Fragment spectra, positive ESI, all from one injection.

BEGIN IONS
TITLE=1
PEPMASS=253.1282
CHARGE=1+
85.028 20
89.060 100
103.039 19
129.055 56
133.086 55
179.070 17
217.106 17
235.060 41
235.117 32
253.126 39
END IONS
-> Ion formula C10H21O7+; adduct and structure open. (p = 0.97). Observed at 40 s.
Annotated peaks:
85.028: C4H5O2+ (C6H16O5 lost)
89.060: C4H9O2+ (C6H12O5 lost)
103.039: C4H7O3+ (C6H14O4 lost)
129.055: C6H9O3+ (C4H12O4 lost)
133.086: C6H13O3+ (C4H8O4 lost)
217.106: C10H17O5+ (2 H2O lost)
235.117: C10H19O6+ (H2O lost)
253.126: C10H21O7+ (precursor)

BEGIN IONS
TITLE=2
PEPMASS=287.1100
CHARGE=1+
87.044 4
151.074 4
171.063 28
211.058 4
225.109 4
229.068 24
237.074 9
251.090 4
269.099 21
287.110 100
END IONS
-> Likely formula C11H20O7 ([M+Na]+, ion C11H20NaO7+). (p = 0.95). Observed at 46 s.
Annotated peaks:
87.044: C4H7O2+
171.063: C6H12NaO4+ (C5H8O3 lost)
211.058: C8H12NaO5+ (C3H8O2 lost)
225.109: C10H18NaO4+ (CH2O3 lost)
229.068: C8H14NaO6+ (C3H6O lost)
269.099: C11H18NaO6+ (H2O lost)
287.110: C11H20NaO7+ (precursor)

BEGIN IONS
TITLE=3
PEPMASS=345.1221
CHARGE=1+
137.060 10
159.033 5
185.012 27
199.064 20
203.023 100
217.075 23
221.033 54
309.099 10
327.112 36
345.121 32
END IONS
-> C12H27O7P2+ fits the precursor and fragments; [M+H]+ of C12H26O7P2. Structure not assigned. Observed at 52 s.
Annotated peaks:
137.060: C8H9O2+
159.033: C3H13O3P2+ (C9H14O4 lost)
185.012: C4H11O4P2+ (C8H16O3 lost)
199.064: C6H17O3P2+ (C6H10O4 lost)
203.023: C4H13O5P2+ (C8H14O2 lost)
217.075: C6H19O4P2+ (C6H8O3 lost)
221.033: C4H15O6P2+ (C8H12O lost)
327.112: C12H25O6P2+ (H2O lost)
345.121: C12H27O7P2+ (precursor)

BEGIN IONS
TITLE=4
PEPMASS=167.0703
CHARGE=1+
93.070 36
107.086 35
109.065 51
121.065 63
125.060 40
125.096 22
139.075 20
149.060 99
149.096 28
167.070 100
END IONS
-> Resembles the [M+H-H2O]+ spectrum of 3,4-dihydroxyphenylglycol (OCC(O)c1ccc(O)c(O)c1, m/z 153.0546); the precursor differs by +CH2. Ion formula C9H11O3+. The scaffold is a hypothesis. Observed at 57 s.
Annotated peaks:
93.070: C7H9+ (C2H2O3 lost)
109.065: C7H9O+ (C2H2O2 lost)
121.065: C8H9O+ (CH2O2 lost)
125.060: C7H9O2+ (C2H2O lost)
139.075: C8H11O2+ (CO lost)
149.060: C9H9O2+ (H2O lost)
167.070: C9H11O3+ (precursor)

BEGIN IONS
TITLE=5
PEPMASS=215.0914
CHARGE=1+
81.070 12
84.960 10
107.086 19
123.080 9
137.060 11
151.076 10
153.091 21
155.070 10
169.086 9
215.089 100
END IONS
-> Not annotated. Observed at 66 s.

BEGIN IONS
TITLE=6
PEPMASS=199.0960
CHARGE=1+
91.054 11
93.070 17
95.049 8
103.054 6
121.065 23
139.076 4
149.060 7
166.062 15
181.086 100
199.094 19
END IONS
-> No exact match. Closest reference: (3,5-dimethoxyphenyl)methan-1-ol, COc1cc(CO)cc(OC)c1 ([M+H]+ 169.0859), shifted by +30.0106 (+CH2O). So [M+H]+ of C10H14O4. The formula is firmer than the structure. Observed at 80 s.
Annotated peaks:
91.054: C7H7+ (C3H8O4 lost)
93.070: C7H9+ (C3H6O4 lost)
95.049: C6H7O+ (C4H8O3 lost)
121.065: C8H9O+ (C2H6O3 lost)
139.076: C8H11O2+ (C2H4O2 lost)
166.062: C9H10O3+•
181.086: C10H13O3+ (H2O lost)
199.094: C10H15O4+ (precursor)

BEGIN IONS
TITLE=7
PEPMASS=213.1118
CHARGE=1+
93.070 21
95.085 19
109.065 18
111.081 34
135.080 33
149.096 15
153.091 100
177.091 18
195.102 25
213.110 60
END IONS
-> Unknown. Observed at 107 s.

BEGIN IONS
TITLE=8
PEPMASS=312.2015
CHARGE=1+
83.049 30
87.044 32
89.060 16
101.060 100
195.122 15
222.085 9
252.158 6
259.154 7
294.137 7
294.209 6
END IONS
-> Likely formula C13H26O7 ([M+NH4]+, ion C13H30NO7+). (p = 0.96). Observed at 122 s.
Annotated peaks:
83.049: C5H7O+
87.044: C4H7O2+
89.060: C4H9O2+
101.060: C5H9O2+
195.122: C8H19O5+ (C5H11NO2 lost)
259.154: C13H23O5+ (2 H2O + NH3 lost)
Candidates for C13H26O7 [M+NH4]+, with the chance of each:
CC(=O)COCCOCCOCCOCCOCCO, p=0.23
none of these, p=0.77

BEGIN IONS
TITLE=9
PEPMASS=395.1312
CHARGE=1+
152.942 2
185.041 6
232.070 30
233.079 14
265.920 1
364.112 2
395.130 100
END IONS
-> Syringin, COc1cc(C=CCO)cc(OC)c1OC1OC(CO)C(O)C(O)C1O or a close isomer (C17H24O9, [M+Na]+). (p = 0.91). Observed at 122 s.
Annotated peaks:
185.041: C6H10NaO5+
232.070: C11H13NaO4+•
233.079: C11H14NaO4+ (C6H10O5 lost)
395.130: C17H24NaO9+ (precursor)
Candidates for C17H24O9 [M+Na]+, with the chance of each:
Syringin, COc1cc(C=CCO)cc(OC)c1OC1OC(CO)C(O)C(O)C1O, p=0.91
none of these, p=0.09

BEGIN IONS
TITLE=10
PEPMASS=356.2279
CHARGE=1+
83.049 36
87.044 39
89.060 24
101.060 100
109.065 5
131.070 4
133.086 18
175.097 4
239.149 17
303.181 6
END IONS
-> Likely formula C15H30O8 ([M+NH4]+, ion C15H34NO8+). (p = 0.98). Observed at 140 s.
Annotated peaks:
83.049: C5H7O+
87.044: C4H7O2+
89.060: C4H9O2+
101.060: C5H9O2+
109.065: C7H9O+
133.086: C6H13O3+
175.097: C8H15O4+ (C7H19NO4 lost)
239.149: C10H23O6+ (C5H11NO2 lost)
303.181: C15H27O6+ (2 H2O + NH3 lost)

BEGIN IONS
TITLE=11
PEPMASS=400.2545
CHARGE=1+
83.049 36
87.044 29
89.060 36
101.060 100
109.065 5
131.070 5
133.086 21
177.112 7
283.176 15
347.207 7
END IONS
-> Likely formula C17H34O9 ([M+NH4]+, ion C17H38NO9+). (p = 0.96). Observed at 151 s.
Annotated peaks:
83.049: C5H7O+
87.044: C4H7O2+
89.060: C4H9O2+
101.060: C5H9O2+
109.065: C7H9O+
131.070: C6H11O3+
133.086: C6H13O3+
177.112: C8H17O4+
283.176: C12H27O7+ (C5H11NO2 lost)
347.207: C17H31O7+ (2 H2O + NH3 lost)

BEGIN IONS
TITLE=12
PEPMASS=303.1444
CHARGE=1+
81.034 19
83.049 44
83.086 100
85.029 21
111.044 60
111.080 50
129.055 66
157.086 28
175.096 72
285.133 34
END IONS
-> Likely formula C14H22O7 ([M+H]+, ion C14H23O7+). (p = 0.85). Observed at 157 s.
Annotated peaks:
81.034: C5H5O+
83.049: C5H7O+
83.086: C6H11+
85.029: C4H5O2+
111.044: C6H7O2+ (C8H16O5 lost)
111.080: C7H11O+ (C7H12O6 lost)
129.055: C6H9O3+ (C8H14O4 lost)
157.086: C8H13O3+ (C6H10O4 lost)
175.096: C8H15O4+ (C6H8O3 lost)
285.133: C14H21O6+ (H2O lost)
Candidates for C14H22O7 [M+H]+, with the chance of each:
O=C(O)CCCCCCC(=O)OC1COC2C(O)COC12 (in silico), p=0.11
none of these, p=0.89

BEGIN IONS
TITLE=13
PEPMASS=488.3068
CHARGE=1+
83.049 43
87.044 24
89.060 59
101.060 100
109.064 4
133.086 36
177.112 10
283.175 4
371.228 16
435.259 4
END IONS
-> Likely formula C21H42O11 ([M+NH4]+, ion C21H46NO11+). (p = 0.98). Observed at 165 s.
Annotated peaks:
83.049: C5H7O+
87.044: C4H7O2+
89.060: C4H9O2+
101.060: C5H9O2+
133.086: C6H13O3+
177.112: C8H17O4+
371.228: C16H35O9+ (C5H11NO2 lost)
435.259: C21H39O9+ (2 H2O + NH3 lost)

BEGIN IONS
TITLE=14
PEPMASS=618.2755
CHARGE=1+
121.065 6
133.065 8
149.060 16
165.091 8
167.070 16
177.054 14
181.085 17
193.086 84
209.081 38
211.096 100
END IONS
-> Likely formula C28H40O14 ([M+NH4]+, ion C28H44NO14+). (p = 0.96). Observed at 166 s.
Annotated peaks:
121.065: C8H9O+
133.065: C9H9O+
149.060: C9H9O2+
165.091: C10H13O2+
167.070: C9H11O3+
177.054: C10H9O3+
181.085: C10H13O3+
193.086: C11H13O3+
209.081: C11H13O4+
211.096: C11H15O4+
Candidates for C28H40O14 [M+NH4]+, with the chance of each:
COc1cc(C(OC2OC(CO)C(O)C(O)C2O)C(CO)Oc2c(OC)cc(CCCO)cc2OC)cc(OC)c1O (in silico), p=0.06
COc1cc(CCCO)cc(OC)c1OC(CO)C(O)c1cc(OC)c(OC2OC(CO)C(O)C(O)C2O)c(OC)c1 (in silico), p=0.04
COc1cc(C(O)C(COC2OC(CO)C(O)C(O)C2O)Oc2c(OC)cc(CCCO)cc2OC)cc(OC)c1O (in silico), p=0.03
none of these, p=0.87

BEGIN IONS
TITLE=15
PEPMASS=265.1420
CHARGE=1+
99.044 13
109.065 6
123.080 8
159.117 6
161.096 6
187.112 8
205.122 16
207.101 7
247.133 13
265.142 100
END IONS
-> Unknown. Observed at 168 s.

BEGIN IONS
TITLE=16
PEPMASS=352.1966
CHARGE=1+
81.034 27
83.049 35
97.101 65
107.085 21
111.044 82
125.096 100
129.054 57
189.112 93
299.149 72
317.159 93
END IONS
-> Likely formula C15H26O8 ([M+NH4]+, ion C15H30NO8+). (p = 0.99). Observed at 176 s.
Annotated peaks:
81.034: C5H5O+
83.049: C5H7O+
97.101: C7H13+
107.085: C8H11+
111.044: C6H7O2+
129.054: C6H9O3+
189.112: C9H17O4+ (C6H13NO4 lost)
299.149: C15H23O6+ (2 H2O + NH3 lost)
317.159: C15H25O7+ (H2O + NH3 lost)

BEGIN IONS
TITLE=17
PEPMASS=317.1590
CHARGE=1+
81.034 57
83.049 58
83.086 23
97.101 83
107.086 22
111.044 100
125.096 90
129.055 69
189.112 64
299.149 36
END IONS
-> Ion formula C15H25O7+; adduct and structure open. (p = 0.99). Observed at 176 s.
Annotated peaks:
81.034: C5H5O+
83.049: C5H7O+
83.086: C6H11+
97.101: C7H13+
107.086: C8H11+
111.044: C6H7O2+
129.055: C6H9O3+ (C9H16O4 lost)
189.112: C9H17O4+ (C6H8O3 lost)
299.149: C15H23O6+ (H2O lost)

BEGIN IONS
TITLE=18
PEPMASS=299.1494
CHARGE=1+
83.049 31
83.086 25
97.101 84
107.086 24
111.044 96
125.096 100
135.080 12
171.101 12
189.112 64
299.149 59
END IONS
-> Ion formula C15H23O6+; adduct and structure open. (p = 0.96). Observed at 178 s.
Annotated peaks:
83.049: C5H7O+
83.086: C6H11+
97.101: C7H13+
107.086: C8H11+ (C7H12O6 lost)
111.044: C6H7O2+ (C9H16O4 lost)
171.101: C9H15O3+ (C6H8O3 lost)
189.112: C9H17O4+ (C6H6O2 lost)
299.149: C15H23O6+ (precursor)

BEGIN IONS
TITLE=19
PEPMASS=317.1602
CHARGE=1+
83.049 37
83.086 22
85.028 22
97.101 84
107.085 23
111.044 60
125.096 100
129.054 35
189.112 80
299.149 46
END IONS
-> Ion formula C15H25O7+; adduct and structure open. (p = 0.99). Observed at 204 s.
Annotated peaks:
83.049: C5H7O+
83.086: C6H11+
85.028: C4H5O2+
97.101: C7H13+
107.085: C8H11+
111.044: C6H7O2+
129.054: C6H9O3+ (C9H16O4 lost)
189.112: C9H17O4+ (C6H8O3 lost)
299.149: C15H23O6+ (H2O lost)

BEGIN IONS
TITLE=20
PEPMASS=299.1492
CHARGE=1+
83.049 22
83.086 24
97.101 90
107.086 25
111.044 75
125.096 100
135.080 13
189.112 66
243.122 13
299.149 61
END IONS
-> Ion formula C15H23O6+; adduct and structure open. (p = 0.96). Observed at 206 s.
Annotated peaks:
83.049: C5H7O+
83.086: C6H11+
97.101: C7H13+
107.086: C8H11+ (C7H12O6 lost)
111.044: C6H7O2+ (C9H16O4 lost)
189.112: C9H17O4+ (C6H6O2 lost)
243.122: C12H19O5+ (C3H4O lost)
299.149: C15H23O6+ (precursor)

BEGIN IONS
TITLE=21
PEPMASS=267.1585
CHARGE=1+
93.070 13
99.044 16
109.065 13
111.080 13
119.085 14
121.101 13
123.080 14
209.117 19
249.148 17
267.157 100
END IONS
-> No annotation. Observed at 214 s.

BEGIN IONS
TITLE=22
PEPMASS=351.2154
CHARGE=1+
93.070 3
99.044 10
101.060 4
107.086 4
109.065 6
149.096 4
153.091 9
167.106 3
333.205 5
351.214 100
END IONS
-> Unknown. Observed at 216 s.

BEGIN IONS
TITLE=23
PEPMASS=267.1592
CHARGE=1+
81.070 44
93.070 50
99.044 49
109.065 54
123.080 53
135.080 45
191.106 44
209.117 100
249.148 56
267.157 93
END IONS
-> Unassigned. Observed at 220 s.

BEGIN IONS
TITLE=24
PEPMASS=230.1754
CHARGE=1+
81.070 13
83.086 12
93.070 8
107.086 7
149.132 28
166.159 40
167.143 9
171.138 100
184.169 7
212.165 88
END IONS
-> Likely formula C12H23NO3 ([M+H]+, ion C12H24NO3+). Class: Fatty Acyls. (p = 0.93). Observed at 224 s.
Annotated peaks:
81.070: C6H9+ (C6H15NO3 lost)
83.086: C6H11+ (C6H13NO3 lost)
93.070: C7H9+ (C5H15NO3 lost)
107.086: C8H11+ (C4H13NO3 lost)
149.132: C11H17+ (CH7NO3 lost)
166.159: C11H20N+ (CH2O2 + H2O lost)
167.143: C11H19O+ (CH5NO2 lost)
171.138: C10H19O2+ (C2H5NO lost)
184.169: C11H22NO+ (CH2O2 lost)
212.165: C12H22NO2+ (H2O lost)
Candidates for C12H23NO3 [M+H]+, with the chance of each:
12-amino-12-oxododecanoic acid, NC(=O)CCCCCCCCCCC(=O)O (in silico), p=0.21
none of these, p=0.79

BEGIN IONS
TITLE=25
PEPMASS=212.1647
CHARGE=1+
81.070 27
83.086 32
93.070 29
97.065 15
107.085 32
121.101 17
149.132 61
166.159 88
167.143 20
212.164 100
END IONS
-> Ion formula C12H22NO2+; adduct and structure open. (p = 1.00) May be an in-source fragment of scan 24. Observed at 225 s.
Annotated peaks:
81.070: C6H9+ (C6H13NO2 lost)
83.086: C6H11+ (C6H11NO2 lost)
93.070: C7H9+ (C5H13NO2 lost)
97.065: C6H9O+ (C6H13NO lost)
107.085: C8H11+ (C4H11NO2 lost)
121.101: C9H13+ (C3H9NO2 lost)
149.132: C11H17+ (CH5NO2 lost)
166.159: C11H20N+ (CH2O2 lost)
167.143: C11H19O+ (CH3NO lost)
212.164: C12H22NO2+ (precursor)

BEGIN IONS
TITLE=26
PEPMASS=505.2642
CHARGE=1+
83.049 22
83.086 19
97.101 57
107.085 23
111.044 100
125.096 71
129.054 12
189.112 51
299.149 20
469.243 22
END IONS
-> Ion formula C24H41O11+; adduct and structure open. (p = 0.99). Observed at 227 s.
Annotated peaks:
83.049: C5H7O+
83.086: C6H11+
97.101: C7H13+
107.085: C8H11+
111.044: C6H7O2+
129.054: C6H9O3+
189.112: C9H17O4+
299.149: C15H23O6+
469.243: C24H37O9+ (2 H2O lost)

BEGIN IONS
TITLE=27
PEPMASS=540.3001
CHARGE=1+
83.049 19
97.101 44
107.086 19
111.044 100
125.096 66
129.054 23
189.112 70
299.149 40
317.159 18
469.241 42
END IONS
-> Likely formula C24H42O12 ([M+NH4]+, ion C24H46NO12+). (p = 0.98). Observed at 228 s.
Annotated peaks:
83.049: C5H7O+
97.101: C7H13+
107.086: C8H11+
111.044: C6H7O2+
129.054: C6H9O3+
189.112: C9H17O4+
317.159: C15H25O7+
469.241: C24H37O9+ (H9NO3 lost)
Candidates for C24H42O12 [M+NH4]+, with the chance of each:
O=C(O)CCCCCCCC(=O)OCC(O)C(O)C(O)C(O)COC(=O)CCCCCCCC(=O)O (in silico), p=0.15
none of these, p=0.85

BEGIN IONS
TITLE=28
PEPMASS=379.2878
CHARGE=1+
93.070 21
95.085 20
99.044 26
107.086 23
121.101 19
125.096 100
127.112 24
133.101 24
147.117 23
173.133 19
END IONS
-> C20H43O4S+ fits the precursor and fragments; [M+H]+ of C20H42O4S. Structure not assigned. Observed at 231 s.
Annotated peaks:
93.070: C7H9+
95.085: C7H11+
99.044: C5H7O2+
107.086: C8H11+
121.101: C9H13+
127.112: C8H15O+
133.101: C10H13+
147.117: C11H15+
173.133: C13H17+

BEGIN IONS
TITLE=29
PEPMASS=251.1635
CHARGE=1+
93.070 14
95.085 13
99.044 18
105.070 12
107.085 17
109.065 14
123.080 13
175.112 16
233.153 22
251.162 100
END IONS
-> No annotation. Observed at 232 s.

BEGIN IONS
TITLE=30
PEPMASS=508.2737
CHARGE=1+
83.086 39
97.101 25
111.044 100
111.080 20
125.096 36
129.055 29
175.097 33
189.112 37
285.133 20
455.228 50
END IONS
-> Likely formula C23H38O11 ([M+NH4]+, ion C23H42NO11+). (p = 0.93). Observed at 234 s.
Annotated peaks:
83.086: C6H11+
97.101: C7H13+
111.044: C6H7O2+
111.080: C7H11O+
129.055: C6H9O3+
175.097: C8H15O4+
189.112: C9H17O4+
285.133: C14H21O6+
455.228: C23H35O9+ (2 H2O + NH3 lost)

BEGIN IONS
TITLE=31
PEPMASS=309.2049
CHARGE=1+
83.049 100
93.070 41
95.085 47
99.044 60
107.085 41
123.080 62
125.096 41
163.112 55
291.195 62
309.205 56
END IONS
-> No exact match. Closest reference: FA 18:3;O2 ([M+H-H2O]+ 293.2111), shifted by +15.9949 (+O). Ion formula C18H29O4+. The link is tentative. Observed at 234 s.
Annotated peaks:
83.049: C5H7O+
93.070: C7H9+
95.085: C7H11+
99.044: C5H7O2+
107.085: C8H11+
163.112: C11H15O+ (C7H14O3 lost)
291.195: C18H27O3+ (H2O lost)
309.205: C18H29O4+ (precursor)

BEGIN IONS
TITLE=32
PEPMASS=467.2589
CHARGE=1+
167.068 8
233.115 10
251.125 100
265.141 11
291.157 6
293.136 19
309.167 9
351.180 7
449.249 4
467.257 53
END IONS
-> No annotation. Observed at 241 s.

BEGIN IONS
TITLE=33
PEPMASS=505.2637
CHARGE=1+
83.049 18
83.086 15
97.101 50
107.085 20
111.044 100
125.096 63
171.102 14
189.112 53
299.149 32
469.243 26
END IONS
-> Likely formula C24H40O11 ([M+H]+, ion C24H41O11+). (p = 0.93). Observed at 247 s.
Annotated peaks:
83.049: C5H7O+
83.086: C6H11+
97.101: C7H13+
107.085: C8H11+
111.044: C6H7O2+
171.102: C9H15O3+
189.112: C9H17O4+
299.149: C15H23O6+
469.243: C24H37O9+ (2 H2O lost)

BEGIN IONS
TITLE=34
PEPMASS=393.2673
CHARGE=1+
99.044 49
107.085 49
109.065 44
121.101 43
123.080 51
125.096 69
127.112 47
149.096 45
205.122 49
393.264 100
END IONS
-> C20H41O5S+ fits the precursor and fragments; [M+H]+ of C20H40O5S. Structure not assigned. Observed at 258 s.
Annotated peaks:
99.044: C5H7O2+
107.085: C8H11+
109.065: C7H9O+
121.101: C9H13+
127.112: C8H15O+
149.096: C10H13O+
205.122: C13H17O2+ (C7H24O3S lost)
393.264: C20H41O5S+ (precursor)

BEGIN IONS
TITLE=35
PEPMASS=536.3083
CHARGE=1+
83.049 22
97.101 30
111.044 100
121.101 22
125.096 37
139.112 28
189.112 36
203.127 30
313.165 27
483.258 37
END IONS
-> Likely formula C25H42O11 ([M+NH4]+, ion C25H46NO11+). (p = 0.91). Observed at 260 s.
Annotated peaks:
83.049: C5H7O+
97.101: C7H13+
111.044: C6H7O2+
121.101: C9H13+
139.112: C9H15O+
189.112: C9H17O4+
203.127: C10H19O4+
313.165: C16H25O6+
483.258: C25H39O9+ (2 H2O + NH3 lost)

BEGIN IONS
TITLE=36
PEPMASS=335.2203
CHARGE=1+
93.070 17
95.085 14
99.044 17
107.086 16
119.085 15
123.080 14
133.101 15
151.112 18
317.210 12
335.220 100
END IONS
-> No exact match. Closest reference: a known compound, CC1=C(CCC(C)CC(=O)O)C2(C)CCCC(C)(C)C2C(=O)C1 ([M+H]+ 321.2424), shifted by +13.9793 (+O -H2). Likely C20H30O4, observed as [M+H]+. The formula is firmer than the structure. Observed at 262 s.
Annotated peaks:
93.070: C7H9+
95.085: C7H11+
107.086: C8H11+
119.085: C9H11+
133.101: C10H13+
151.112: C10H15O+ (C10H16O3 lost)
317.210: C20H29O3+ (H2O lost)
335.220: C20H31O4+ (precursor)

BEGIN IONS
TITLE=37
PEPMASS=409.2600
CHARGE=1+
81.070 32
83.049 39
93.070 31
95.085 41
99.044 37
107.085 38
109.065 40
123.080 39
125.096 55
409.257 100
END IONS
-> Tentative composition C23H37O6+. Another ion of the same compound would help confirm this. (p = 0.64). Observed at 272 s.
Annotated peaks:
81.070: C6H9+
83.049: C5H7O+
93.070: C7H9+
95.085: C7H11+
99.044: C5H7O2+
107.085: C8H11+
109.065: C7H9O+
409.257: C23H37O6+ (precursor)

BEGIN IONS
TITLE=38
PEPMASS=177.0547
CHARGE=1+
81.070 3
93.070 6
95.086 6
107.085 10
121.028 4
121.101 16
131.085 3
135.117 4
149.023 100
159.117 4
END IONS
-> Ion formula C10H9O3+; adduct and structure open. (p = 0.96). Observed at 283 s.
Annotated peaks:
93.070: C7H9+ (C3O3 lost)
121.028: C7H5O2+ (C3H4O lost)
149.023: C8H5O3+ (C2H4 lost)
Candidates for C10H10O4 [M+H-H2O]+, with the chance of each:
Monoethyl phthalate, CCOC(=O)c1ccccc1C(=O)O, p=0.19
none of these, p=0.81

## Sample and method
Study organism: Homo sapiens
MS platform: Q Exactive
This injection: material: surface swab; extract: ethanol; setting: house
Title: Homechem LCMS data
MassIVE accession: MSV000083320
